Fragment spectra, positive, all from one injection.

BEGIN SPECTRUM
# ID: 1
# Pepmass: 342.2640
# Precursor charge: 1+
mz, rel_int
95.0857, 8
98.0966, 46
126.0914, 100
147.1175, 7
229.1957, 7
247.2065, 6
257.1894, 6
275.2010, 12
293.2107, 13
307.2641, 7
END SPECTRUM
Ion formula C19H36NO4+; adduct and structure open. Estimated probability 1.00. Retention time: 632 s.
Peak assignments: 95.0857 = C7H11+; 147.1175 = C11H15+; 229.1957 = C17H25+; 247.2065 = C17H27O+; 257.1894 = C18H25O+; 275.2010 = C18H27O2+; 293.2107 = C18H29O3+

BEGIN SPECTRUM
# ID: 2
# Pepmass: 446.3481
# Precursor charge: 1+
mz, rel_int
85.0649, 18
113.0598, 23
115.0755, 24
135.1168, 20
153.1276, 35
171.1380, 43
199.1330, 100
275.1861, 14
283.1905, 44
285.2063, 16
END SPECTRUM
Likely formula C24H44O6 ([M+NH4]+, ion C24H48NO6+). Estimated probability 0.92. Retention time: 662 s.
Peak assignments: 85.0649 = C5H9O+; 113.0598 = C6H9O2+; 115.0755 = C6H11O2+; 135.1168 = C10H15+; 153.1276 = C10H17O+; 171.1380 = C10H19O2+; 199.1330 = C11H19O3+; 275.1861 = C14H27O5+; 285.2063 = C16H29O4+

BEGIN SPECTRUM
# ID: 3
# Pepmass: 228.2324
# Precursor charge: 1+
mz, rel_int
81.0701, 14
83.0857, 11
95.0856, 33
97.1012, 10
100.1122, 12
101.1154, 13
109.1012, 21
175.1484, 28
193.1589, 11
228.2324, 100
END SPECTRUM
Likely formula C14H29NO ([M+H]+, ion C14H30NO+). Estimated probability 0.91. Retention time: 650 s.
Candidates for C14H29NO [M+H]+, with the chance of each: 2-aminotetradec-3-en-1-ol, CCCCCCCCCCC=CC(N)CO: 0.26; other: 0.74
Peak assignments: 81.0701 = C6H9+; 83.0857 = C6H11+; 95.0856 = C7H11+; 97.1012 = C7H13+; 100.1122 = C6H14N+; 109.1012 = C8H13+; 228.2324 = precursor

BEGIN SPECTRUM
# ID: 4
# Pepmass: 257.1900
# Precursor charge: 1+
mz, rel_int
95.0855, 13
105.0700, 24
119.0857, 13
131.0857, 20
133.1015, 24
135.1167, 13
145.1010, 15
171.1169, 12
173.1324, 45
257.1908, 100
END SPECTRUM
Ion formula C18H25O+; adduct and structure open. Estimated probability 1.00. Retention time: 646 s.
Peak assignments: 95.0855 = C7H11+; 105.0700 = C8H9+; 119.0857 = C9H11+; 131.0857 = C10H11+; 133.1015 = C10H13+; 135.1167 = C10H15+; 145.1010 = C11H13+; 171.1169 = C13H15+; 173.1324 = C13H17+; 257.1908 = precursor

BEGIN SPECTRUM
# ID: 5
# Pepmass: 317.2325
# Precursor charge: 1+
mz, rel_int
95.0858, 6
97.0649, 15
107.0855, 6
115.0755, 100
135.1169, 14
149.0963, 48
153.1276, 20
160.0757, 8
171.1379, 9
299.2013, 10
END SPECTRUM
Likely formula C17H32O5 ([M+H]+, ion C17H33O5+). Estimated probability 0.98. Retention time: 598 s.
Peak assignments: 95.0858 = C7H11+; 97.0649 = C6H9O+; 107.0855 = C8H11+; 115.0755 = C6H11O2+; 135.1169 = C10H15+; 149.0963 = C10H13O+; 153.1276 = C10H17O+; 171.1379 = C10H19O2+

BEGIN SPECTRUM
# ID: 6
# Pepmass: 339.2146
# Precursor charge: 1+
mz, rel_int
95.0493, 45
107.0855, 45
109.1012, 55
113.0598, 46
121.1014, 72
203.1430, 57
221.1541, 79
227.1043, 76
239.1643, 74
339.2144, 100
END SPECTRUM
Likely formula C17H32O5 ([M+Na]+, ion C17H32NaO5+). Another ion of the same compound would help confirm this. Estimated probability 0.93. Retention time: 599 s.
Peak assignments: 95.0493 = C6H7O+; 107.0855 = C8H11+; 109.1012 = C8H13+; 113.0598 = C6H9O2+; 121.1014 = C9H13+; 203.1430 = C14H19O+; 221.1541 = C14H21O2+; 239.1643 = C14H23O3+; 339.2144 = precursor

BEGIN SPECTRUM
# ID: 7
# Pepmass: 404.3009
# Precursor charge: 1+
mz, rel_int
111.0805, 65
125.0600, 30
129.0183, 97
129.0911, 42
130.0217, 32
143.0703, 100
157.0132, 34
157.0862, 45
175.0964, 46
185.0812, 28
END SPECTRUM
Likely formula C21H38O6 ([M+NH4]+, ion C21H42NO6+). Estimated probability 0.93. Retention time: 658 s.
Peak assignments: 111.0805 = C7H11O+; 125.0600 = C7H9O2+; 129.0183 = C5H5O4+; 129.0911 = C7H13O2+; 143.0703 = C7H11O3+; 157.0132 = C6H5O5+; 157.0862 = C8H13O3+; 175.0964 = C8H15O4+; 185.0812 = C9H13O4+

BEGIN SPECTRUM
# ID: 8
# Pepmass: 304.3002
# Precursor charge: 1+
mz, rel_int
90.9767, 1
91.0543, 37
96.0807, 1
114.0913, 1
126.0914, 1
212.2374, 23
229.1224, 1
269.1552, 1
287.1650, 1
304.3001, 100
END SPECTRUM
Ion formula C21H38N+; adduct and structure open. Class: Benzene and substituted derivatives. Estimated probability 1.00. Retention time: 591 s.
Peak assignments: 91.0543 = C7H7+; 212.2374 = C14H30N+; 304.3001 = precursor

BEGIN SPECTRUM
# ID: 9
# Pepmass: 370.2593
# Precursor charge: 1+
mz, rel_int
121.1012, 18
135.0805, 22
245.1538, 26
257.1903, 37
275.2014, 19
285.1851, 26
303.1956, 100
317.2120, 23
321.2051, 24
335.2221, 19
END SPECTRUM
Likely formula C20H32O5 ([M+NH4]+, ion C20H36NO5+). Estimated probability 0.98. Retention time: 589 s.
Peak assignments: 121.1012 = C9H13+; 135.0805 = C9H11O+; 257.1903 = C18H25O+; 275.2014 = C18H27O2+; 285.1851 = C19H25O2+; 303.1956 = C19H27O3+; 317.2120 = C20H29O3+; 335.2221 = C20H31O4+

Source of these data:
Source given for the study: environmental samples
Instrument: Q Exactive
Setting: coral reef
Material: reef water dissolved organic matter
Data set: Moorea2021 Diel PearlJam Recharge
